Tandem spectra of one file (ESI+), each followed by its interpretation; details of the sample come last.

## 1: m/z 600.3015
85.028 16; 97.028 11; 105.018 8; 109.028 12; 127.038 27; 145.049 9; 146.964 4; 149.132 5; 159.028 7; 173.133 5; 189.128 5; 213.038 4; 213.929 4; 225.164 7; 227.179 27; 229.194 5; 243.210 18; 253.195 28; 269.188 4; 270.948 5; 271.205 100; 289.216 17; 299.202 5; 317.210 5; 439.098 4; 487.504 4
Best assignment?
C29H46NO12+; most likely C29H42O12 as [M+NH4]+. No structure assigned. (p = 0.94). RT 12.6 min.
Annotated peaks: 85.028 = C4H5O2+; 97.028 = C5H5O2+; 105.018 = C3H5O4+; 109.028 = C6H5O2+; 127.038 = C6H7O3+; 145.049 = C6H9O4+; 149.132 = C11H17+; 159.028 = C6H7O5+; 173.133 = C13H17+; 213.038 = C9H9O6+; 225.164 = C17H21+; 227.179 = C17H23+; 229.194 = C17H25+; 243.210 = C18H27+; 253.195 = C19H25+; 271.205 = C19H27O+; 289.216 = C19H29O2+; 317.210 = C20H29O3+

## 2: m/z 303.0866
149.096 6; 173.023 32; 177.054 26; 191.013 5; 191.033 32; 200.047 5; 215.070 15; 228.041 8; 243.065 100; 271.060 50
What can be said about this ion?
C16H15O6+; most likely C16H14O6 as [M+H]+. No structure assigned. (p = 0.71). RT 12.7 min.
Annotated peaks: 177.054 = C10H9O3+; 191.033 = C10H7O4+; 215.070 = C13H11O3+ (loss of C3H4O3); 243.065 = C14H11O4+ (loss of C2H4O2); 271.060 = C15H11O5+ (loss of CH4O)

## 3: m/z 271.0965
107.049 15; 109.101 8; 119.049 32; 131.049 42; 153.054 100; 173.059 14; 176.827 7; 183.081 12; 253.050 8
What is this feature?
C16H15O4+; most likely C16H14O4 as [M+H]+. No structure assigned. Class: Isoflavonoids. (p = 0.95). RT 12.8 min.
Annotated peaks: 107.049 = C7H7O+; 119.049 = C8H7O+; 131.049 = C9H7O+; 153.054 = C8H9O3+; 173.059 = C11H9O2+ (loss of C5H6O2)

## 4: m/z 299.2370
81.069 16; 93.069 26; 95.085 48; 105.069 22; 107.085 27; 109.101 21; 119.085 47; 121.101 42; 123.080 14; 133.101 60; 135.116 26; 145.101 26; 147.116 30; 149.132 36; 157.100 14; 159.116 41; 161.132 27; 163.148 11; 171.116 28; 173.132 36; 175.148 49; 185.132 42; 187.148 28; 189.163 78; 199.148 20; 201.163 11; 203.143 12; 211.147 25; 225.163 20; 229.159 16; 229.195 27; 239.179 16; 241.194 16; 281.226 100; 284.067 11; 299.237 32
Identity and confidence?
Ion formula C21H31O+; adduct and structure open. Class: Steroids and steroid derivatives. (p = 1.00). RT 12.8 min.
Annotated peaks: 81.069 = C6H9+; 93.069 = C7H9+; 95.085 = C7H11+; 105.069 = C8H9+; 107.085 = C8H11+; 109.101 = C8H13+; 119.085 = C9H11+; 121.101 = C9H13+; 123.080 = C8H11O+; 133.101 = C10H13+; 135.116 = C10H15+; 145.101 = C11H13+; 147.116 = C11H15+; 149.132 = C11H17+; 157.100 = C12H13+; 159.116 = C12H15+; 161.132 = C12H17+; 163.148 = C12H19+; 171.116 = C13H15+; 173.132 = C13H17+; 175.148 = C13H19+; 185.132 = C14H17+; 187.148 = C14H19+; 189.163 = C14H21+; 199.148 = C15H19+; 201.163 = C15H21+ (loss of C6H10O); 203.143 = C14H19O+ (loss of C7H12); 211.147 = C16H19+ (loss of C5H12O); 225.163 = C17H21+ (loss of C4H10O); 229.159 = C16H21O+ (loss of C5H10); 229.195 = C17H25+ (loss of C4H6O); 239.179 = C18H23+ (loss of C3H8O); 241.194 = C18H25+ (loss of C3H6O); 281.226 = C21H29+ (loss of H2O); 299.237 = C21H31O+ precursor

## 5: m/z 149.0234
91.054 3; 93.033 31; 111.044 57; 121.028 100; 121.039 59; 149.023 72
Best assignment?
Ion formula C8H5O3+; adduct and structure open. (p = 1.00). RT 13.0 min.
Annotated peaks: 93.033 = C6H5O+ (loss of C2O2); 121.028 = C7H5O2+ (loss of CO); 149.023 = C8H5O3+ precursor

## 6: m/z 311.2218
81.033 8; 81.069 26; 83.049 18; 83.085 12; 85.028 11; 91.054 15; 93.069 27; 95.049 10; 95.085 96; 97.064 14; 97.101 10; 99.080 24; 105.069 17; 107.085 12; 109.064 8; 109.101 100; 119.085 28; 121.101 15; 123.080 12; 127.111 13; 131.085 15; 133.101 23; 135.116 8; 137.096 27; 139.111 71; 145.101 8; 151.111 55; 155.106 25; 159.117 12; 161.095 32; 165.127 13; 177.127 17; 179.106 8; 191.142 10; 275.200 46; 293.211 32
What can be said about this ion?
Ion formula C18H31O4+; adduct and structure open. (p = 1.00). RT 13.0 min.
Annotated peaks: 81.033 = C5H5O+; 81.069 = C6H9+; 83.049 = C5H7O+; 83.085 = C6H11+; 85.028 = C4H5O2+; 91.054 = C7H7+; 93.069 = C7H9+; 95.049 = C6H7O+; 95.085 = C7H11+; 97.064 = C6H9O+; 97.101 = C7H13+; 99.080 = C6H11O+; 105.069 = C8H9+; 107.085 = C8H11+; 109.064 = C7H9O+; 109.101 = C8H13+; 119.085 = C9H11+; 121.101 = C9H13+; 123.080 = C8H11O+; 127.111 = C8H15O+; 131.085 = C10H11+; 133.101 = C10H13+; 135.116 = C10H15+; 137.096 = C9H13O+; 139.111 = C9H15O+; 145.101 = C11H13+; 151.111 = C10H15O+; 155.106 = C9H15O2+; 159.117 = C12H15+; 161.095 = C11H13O+; 165.127 = C11H17O+; 177.127 = C12H17O+; 179.106 = C11H15O2+; 191.142 = C13H19O+; 275.200 = C18H27O2+ (loss of 2 H2O); 293.211 = C18H29O3+ (loss of H2O)

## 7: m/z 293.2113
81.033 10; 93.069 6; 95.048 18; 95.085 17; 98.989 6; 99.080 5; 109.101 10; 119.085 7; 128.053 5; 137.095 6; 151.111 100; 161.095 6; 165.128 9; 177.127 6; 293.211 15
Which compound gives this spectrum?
Ion formula C18H29O3+; adduct and structure open. (p = 1.00). RT 13.0 min.
Annotated peaks: 81.033 = C5H5O+; 93.069 = C7H9+; 95.048 = C6H7O+; 95.085 = C7H11+; 99.080 = C6H11O+; 109.101 = C8H13+; 119.085 = C9H11+; 137.095 = C9H13O+; 151.111 = C10H15O+; 161.095 = C11H13O+; 177.127 = C12H17O+; 293.211 = C18H29O3+ precursor
Chance of each structure for C18H28O3 [M+H]+: CCCCCc1ccc(C=CCCCCCCC(=O)O)o1 (in silico): 12%; something else: 88%

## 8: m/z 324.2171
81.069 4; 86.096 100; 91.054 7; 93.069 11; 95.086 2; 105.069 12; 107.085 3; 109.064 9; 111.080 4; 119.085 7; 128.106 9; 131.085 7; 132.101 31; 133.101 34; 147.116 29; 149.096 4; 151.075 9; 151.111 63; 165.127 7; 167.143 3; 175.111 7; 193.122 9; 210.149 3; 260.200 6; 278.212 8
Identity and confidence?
JA-L-Ile, C18H29NO4, [M+H]+, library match (level 2). SMILES CCC=CCC1C(=O)CCC1CC(=O)NC(C(=O)O)C(C)CC Regioisomers cannot be ruled out by MS2. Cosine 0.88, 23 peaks. RT 13.0 min.
Annotated peaks: 81.069 = C6H9+; 86.096 = C5H12N+; 91.054 = C7H7+; 93.069 = C7H9+; 95.086 = C7H11+; 105.069 = C8H9+; 107.085 = C8H11+; 109.064 = C7H9O+; 111.080 = C7H11O+; 119.085 = C9H11+; 128.106 = C7H14NO+; 131.085 = C10H11+; 132.101 = C6H14NO2+; 133.101 = C10H13+; 147.116 = C11H15+; 149.096 = C10H13O+; 151.111 = C10H15O+; 165.127 = C11H17O+; 175.111 = C12H15O+; 193.122 = C12H17O2+; 210.149 = C12H20NO2+; 260.200 = C17H26NO+ (loss of CH2O2 + H2O)

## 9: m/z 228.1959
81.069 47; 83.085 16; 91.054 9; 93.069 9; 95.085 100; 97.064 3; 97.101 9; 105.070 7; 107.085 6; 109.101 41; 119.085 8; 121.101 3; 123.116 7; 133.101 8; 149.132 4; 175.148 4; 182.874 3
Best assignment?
Ion formula C13H26NO2+; adduct and structure open. (p = 1.00). RT 13.0 min.
Annotated peaks: 81.069 = C6H9+; 83.085 = C6H11+; 91.054 = C7H7+; 93.069 = C7H9+; 95.085 = C7H11+; 97.101 = C7H13+; 105.070 = C8H9+; 107.085 = C8H11+; 109.101 = C8H13+; 119.085 = C9H11+; 123.116 = C9H15+; 133.101 = C10H13+ (loss of C3H13NO2)

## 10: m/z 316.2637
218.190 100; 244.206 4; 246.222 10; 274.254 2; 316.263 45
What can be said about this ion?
Ion formula C21H34NO+; adduct and structure open. (p = 0.99). RT 13.2 min.
Annotated peaks: 218.190 = C15H24N+ (loss of C6H10O); 244.206 = C17H26N+ (loss of C4H8O); 246.222 = C17H28N+ (loss of C4H6O); 316.263 = C21H34NO+ precursor

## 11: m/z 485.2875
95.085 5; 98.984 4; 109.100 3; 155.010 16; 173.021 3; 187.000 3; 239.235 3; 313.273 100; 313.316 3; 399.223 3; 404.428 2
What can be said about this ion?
Level 3: C22H45O9P | [M+H]+ | LPG 16:0 or isomer. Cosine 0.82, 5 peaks. RT 13.4 min.
Annotated peaks: 109.100 = C8H13+; 155.010 = C3H8O5P+; 173.021 = C3H10O6P+; 239.235 = C16H31O+; 313.273 = C19H37O3+

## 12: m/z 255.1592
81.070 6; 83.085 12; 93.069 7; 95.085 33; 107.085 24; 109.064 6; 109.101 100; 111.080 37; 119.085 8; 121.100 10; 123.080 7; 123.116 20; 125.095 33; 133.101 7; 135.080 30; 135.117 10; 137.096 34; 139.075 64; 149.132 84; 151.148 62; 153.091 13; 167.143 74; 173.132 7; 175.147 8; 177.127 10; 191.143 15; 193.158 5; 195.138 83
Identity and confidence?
Ion formula C14H23O4+; adduct and structure open. (p = 1.00). RT 13.5 min.
Annotated peaks: 81.070 = C6H9+; 83.085 = C6H11+; 93.069 = C7H9+; 95.085 = C7H11+; 107.085 = C8H11+; 109.064 = C7H9O+; 109.101 = C8H13+; 111.080 = C7H11O+; 119.085 = C9H11+; 121.100 = C9H13+; 123.080 = C8H11O+; 123.116 = C9H15+; 125.095 = C8H13O+; 133.101 = C10H13+; 135.080 = C9H11O+; 135.117 = C10H15+; 137.096 = C9H13O+; 139.075 = C8H11O2+; 149.132 = C11H17+; 151.148 = C11H19+; 153.091 = C9H13O2+; 167.143 = C11H19O+ (loss of C3H4O3); 173.132 = C13H17+ (loss of CH6O4); 175.147 = C13H19+ (loss of CH4O4); 177.127 = C12H17O+ (loss of C2H6O3); 191.143 = C13H19O+ (loss of CH2O2 + H2O); 193.158 = C13H21O+ (loss of CH2O3); 195.138 = C12H19O2+ (loss of C2H4O2)

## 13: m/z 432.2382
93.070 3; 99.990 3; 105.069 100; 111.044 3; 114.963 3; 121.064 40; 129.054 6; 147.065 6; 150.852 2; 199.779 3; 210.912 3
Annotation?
C24H34NO6+; most likely C24H30O6 as [M+NH4]+. No structure assigned. (p = 0.98). RT 13.5 min.
Annotated peaks: 105.069 = C8H9+; 121.064 = C8H9O+; 129.054 = C6H9O3+; 147.065 = C6H11O4+

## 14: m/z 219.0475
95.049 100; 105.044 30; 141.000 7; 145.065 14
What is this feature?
C12H10O2S, seen as [M+H]+; assigned to Diphenylsulfone, O=S(=O)(c1ccccc1)c1ccccc1. (p = 0.96). RT 13.5 min.
Annotated peaks: 95.049 = C6H7O+; 141.000 = C6H5O2S+ (loss of C6H6); 145.065 = C10H9O+ (loss of C2H2OS)
Chance of each structure for C12H10O2S [M+H]+: Diphenylsulfone, O=S(=O)(c1ccccc1)c1ccccc1: 96%; something else: 4%

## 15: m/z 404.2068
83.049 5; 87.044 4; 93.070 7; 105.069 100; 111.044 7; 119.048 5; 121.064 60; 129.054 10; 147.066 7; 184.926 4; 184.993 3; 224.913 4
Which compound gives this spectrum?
C22H30NO6+; most likely C22H26O6 as [M+NH4]+. No structure assigned. (p = 0.97). RT 13.6 min.
Annotated peaks: 83.049 = C5H7O+; 93.070 = C7H9+; 105.069 = C8H9+; 111.044 = C6H7O2+; 119.048 = C8H7O+; 121.064 = C8H9O+; 129.054 = C6H9O3+; 147.066 = C6H11O4+
Chance of each structure for C22H26O6 [M+NH4]+: Cc1ccc(C2OC3COC(c4ccc(C)cc4)OC3C(C(O)CO)O2)cc1: 47%; Cc1ccc(C2OCC(C(O)C(O)C3COC(c4ccc(C)cc4)O3)O2)cc1: 9%; Cc1ccccc1C1OC2COC(c3ccccc3C)OC2C(C(O)CO)O1: 4%; Cc1ccc(C2OCC(C3OC(c4ccc(C)cc4)OC3C(O)CO)O2)cc1: 3%; something else: 37%

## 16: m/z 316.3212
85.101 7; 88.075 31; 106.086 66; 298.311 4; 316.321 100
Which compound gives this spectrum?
Ion formula C19H42NO2+; adduct and structure open. (p = 1.00). RT 13.7 min.
Annotated peaks: 85.101 = C6H13+; 316.321 = C19H42NO2+ precursor

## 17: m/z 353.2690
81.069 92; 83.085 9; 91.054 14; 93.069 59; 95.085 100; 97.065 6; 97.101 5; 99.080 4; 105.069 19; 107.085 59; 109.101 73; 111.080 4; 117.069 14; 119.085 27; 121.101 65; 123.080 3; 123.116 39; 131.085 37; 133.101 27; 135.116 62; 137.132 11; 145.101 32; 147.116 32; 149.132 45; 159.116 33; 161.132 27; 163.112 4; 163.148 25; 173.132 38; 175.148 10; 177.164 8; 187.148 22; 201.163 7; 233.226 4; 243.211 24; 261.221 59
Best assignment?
[M+H]+ of MG 18:3, C21H36O4. (p = 0.92). RT 13.9 min.
Annotated peaks: 81.069 = C6H9+; 83.085 = C6H11+; 91.054 = C7H7+; 93.069 = C7H9+; 95.085 = C7H11+; 97.065 = C6H9O+; 97.101 = C7H13+; 105.069 = C8H9+; 107.085 = C8H11+; 109.101 = C8H13+; 111.080 = C7H11O+; 117.069 = C9H9+; 119.085 = C9H11+; 121.101 = C9H13+; 123.116 = C9H15+; 131.085 = C10H11+; 133.101 = C10H13+; 135.116 = C10H15+; 137.132 = C10H17+; 145.101 = C11H13+; 147.116 = C11H15+; 149.132 = C11H17+; 159.116 = C12H15+; 161.132 = C12H17+; 163.148 = C12H19+; 173.132 = C13H17+; 175.148 = C13H19+; 177.164 = C13H21+; 187.148 = C14H19+; 233.226 = C17H29+; 243.211 = C18H27+; 261.221 = C18H29O+ (loss of C3H8O3)

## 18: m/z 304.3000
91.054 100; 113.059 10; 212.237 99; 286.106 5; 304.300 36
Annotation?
Benzododecinium, CCCCCCCCCCCC[N+](C)(C)Cc1ccccc1 or a close isomer (C21H38N, [M]+). Class: Benzene and substituted derivatives. (p = 0.97). RT 14.0 min.
Annotated peaks: 91.054 = C7H7+; 212.237 = C14H30N+ (loss of C7H8); 304.300 = C21H38N+ precursor
Chance of each structure for C21H38N [M]+: Benzododecinium, CCCCCCCCCCCC[N+](C)(C)Cc1ccccc1: 97%; something else: 3%

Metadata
Sample origin: Sorghum bicolor
Acquired on: Orbitrap Fusion
Method: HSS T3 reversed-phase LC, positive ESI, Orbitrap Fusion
Strain: accession PI29
Material: root
Dataset: Sorghum Root Metabolomics
MassIVE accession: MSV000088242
